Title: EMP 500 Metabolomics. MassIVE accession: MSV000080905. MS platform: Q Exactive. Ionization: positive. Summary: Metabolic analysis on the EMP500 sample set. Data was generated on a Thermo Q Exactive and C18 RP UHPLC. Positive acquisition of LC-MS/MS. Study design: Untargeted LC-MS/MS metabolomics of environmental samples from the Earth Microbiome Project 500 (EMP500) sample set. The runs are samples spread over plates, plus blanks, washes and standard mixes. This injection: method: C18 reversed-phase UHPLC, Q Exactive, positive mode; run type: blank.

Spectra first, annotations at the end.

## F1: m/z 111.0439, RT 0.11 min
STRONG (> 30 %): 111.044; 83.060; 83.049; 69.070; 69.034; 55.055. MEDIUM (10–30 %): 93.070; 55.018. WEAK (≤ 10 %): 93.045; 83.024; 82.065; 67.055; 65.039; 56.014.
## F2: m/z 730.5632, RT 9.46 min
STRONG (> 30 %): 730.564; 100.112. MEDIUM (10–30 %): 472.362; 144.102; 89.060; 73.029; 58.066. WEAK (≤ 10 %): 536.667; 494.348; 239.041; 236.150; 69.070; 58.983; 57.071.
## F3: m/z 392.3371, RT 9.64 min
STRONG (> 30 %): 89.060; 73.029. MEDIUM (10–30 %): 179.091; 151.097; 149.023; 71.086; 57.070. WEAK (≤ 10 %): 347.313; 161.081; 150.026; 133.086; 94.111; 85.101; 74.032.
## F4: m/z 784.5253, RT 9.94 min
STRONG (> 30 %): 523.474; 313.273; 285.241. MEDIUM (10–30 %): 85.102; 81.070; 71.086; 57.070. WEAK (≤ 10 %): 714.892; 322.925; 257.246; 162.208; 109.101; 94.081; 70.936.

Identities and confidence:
F1 (111.0439): The ion is C6H7O2+. May be an in-source fragment.
Annotated peaks: 55.018 C3H3O+ (C3H4O lost) | 55.055 C4H7+ (C2O2 lost) | 65.039 C5H5+ (CH2O2 lost) | 67.055 C5H7+ (CO2 lost) | 69.034 C4H5O+ (C2H2O lost) | 83.049 C5H7O+ (CO lost) | 111.044 C6H7O2+ (precursor)
F2 (730.5632): Lipid: DGTS 34:5 (C44H75NO7, [M+H]+). Only the total of carbons and double bonds is known.
Annotated peaks: 57.071 C4H9+ | 58.066 C3H8N+ | 69.070 C5H9+ | 73.029 C3H5O2+ | 100.112 C6H14N+ | 144.102 C7H14NO2+ | 236.150 C10H22NO5+ | 472.362 C26H50NO6+ | 494.348 C28H48NO6+ | 730.564 C44H76NO7+ (precursor)
F3 (392.3371): Tentative composition C21H46NO5+.
Annotated peaks: 57.070 C4H9+ | 71.086 C5H11+ | 73.029 C3H5O2+ | 85.101 C6H13+ | 151.097 C6H15O4+ | 179.091 C7H15O5+
F4 (784.5253): SQDG 14:0_16:0, C39H74O12S, [M+NH4]+; sulfoquinovosyldiacylglycerol by its class-specific fragments.
Annotated peaks: 57.070 C4H9+ | 71.086 C5H11+ | 81.070 C6H9+ | 85.102 C6H13+ | 109.101 C8H13+ | 257.246 C16H33O2+ | 285.241 C17H33O3+ | 313.273 C19H37O3+ | 523.474 C33H63O4+
